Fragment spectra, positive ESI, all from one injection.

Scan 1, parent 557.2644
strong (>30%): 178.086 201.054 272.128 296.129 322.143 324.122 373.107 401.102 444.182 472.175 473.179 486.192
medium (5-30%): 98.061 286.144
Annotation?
Likely formula C33H36N2O6 ([M+H]+, ion C33H37N2O6+). Likely class: Benzodioxoles. (p = 0.97). tR 405 s.
Peak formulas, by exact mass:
  486.192 C29H28NO6+ (loss of C4H9N)
  472.175 C28H26NO6+ (loss of C5H11N)
  401.102 C24H17O6+ (loss of C9H20N2)
  373.107 C23H17O5+ (loss of C10H20N2O)
  324.122 C19H18NO4+
  322.143 C20H20NO3+
  296.129 C18H18NO3+
  286.144 C17H20NO3+
  272.128 C16H18NO3+
  201.054 C12H9O3+
  178.086 C10H12NO2+
  98.061 C5H8NO+

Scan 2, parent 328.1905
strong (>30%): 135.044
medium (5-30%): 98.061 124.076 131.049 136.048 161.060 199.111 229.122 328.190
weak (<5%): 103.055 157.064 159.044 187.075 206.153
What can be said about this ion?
Composition C20H26NO3+; not identified further. (p = 1.00). tR 406 s.
Peak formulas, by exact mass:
  328.190 C20H26NO3+ (precursor)
  229.122 C15H17O2+ (loss of C5H9NO)
  199.111 C14H15O+ (loss of C6H11NO2)
  161.060 C10H9O2+ (loss of C10H17NO)
  157.064 C11H9O+ (loss of C9H17NO2)
  135.044 C8H7O2+ (loss of C12H19NO)
  131.049 C9H7O+ (loss of C11H19NO2)
  124.076 C7H10NO+
  98.061 C5H8NO+

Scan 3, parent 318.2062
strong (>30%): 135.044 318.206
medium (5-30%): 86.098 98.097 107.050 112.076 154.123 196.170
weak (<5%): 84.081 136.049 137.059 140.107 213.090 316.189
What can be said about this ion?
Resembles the [M+H]+ spectrum of Piperolein B (O=C(CCCCCCC=Cc1ccc2c(c1)OCO2)N1CCCCC1, m/z 344.2220); the precursor differs by -C2H2. 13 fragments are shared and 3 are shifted. So [M+H]+ of C19H27NO3. Treat the relationship as a lead only. tR 413 s.
Peak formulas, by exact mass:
  318.206 C19H28NO3+ (precursor)
  196.170 C12H22NO+ (loss of C7H6O2)
  154.123 C9H16NO+ (loss of C10H12O2)
  140.107 C8H14NO+ (loss of C11H14O2)
  137.059 C8H9O2+ (loss of C11H19NO)
  135.044 C8H7O2+ (loss of C11H21NO)
  112.076 C6H10NO+
  107.050 C7H7O+
  98.097 C6H12N+
  84.081 C5H10N+

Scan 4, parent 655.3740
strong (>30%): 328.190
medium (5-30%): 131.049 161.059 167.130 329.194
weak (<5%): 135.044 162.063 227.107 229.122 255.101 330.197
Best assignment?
Composition C40H51N2O6+; not identified further. Likely class: Benzodioxoles. (p = 0.95). tR 410 s.
Peak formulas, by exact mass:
  328.190 C20H26NO3+
  229.122 C15H17O2+
  161.059 C10H9O2+
  131.049 C9H7O+

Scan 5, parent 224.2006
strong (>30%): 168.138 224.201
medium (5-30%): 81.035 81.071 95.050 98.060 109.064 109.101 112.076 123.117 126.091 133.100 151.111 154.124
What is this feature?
Composition C14H26NO+; not identified further. Likely class: Fatty Acyls. (p = 1.00). tR 410 s.
Peak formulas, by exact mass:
  224.201 C14H26NO+ (precursor)
  168.138 C10H18NO+ (loss of C4H8)
  151.111 C10H15O+ (loss of C4H11N)
  126.091 C7H12NO+ (loss of C7H14)
  123.117 C9H15+ (loss of C5H11NO)
  112.076 C6H10NO+ (loss of C8H16)
  109.101 C8H13+ (loss of C6H13NO)
  109.064 C7H9O+ (loss of C7H17N)
  98.060 C5H8NO+ (loss of C9H18)
  95.050 C6H7O+ (loss of C8H19N)
  81.071 C6H9+ (loss of C8H17NO)

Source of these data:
Source given for the study: food metagenome
Acquired on: maXis
Preparation in this study: Standard ethanol extraction; C18 reversed-phase UHPLC; Bruker maXis Impact QTOF, positive polarity data-dependent LC-MS/MS.
Run details: method: dilution 5x; extract: ethanol
Data set: GFOP - Food - Plate16 fruit/veg
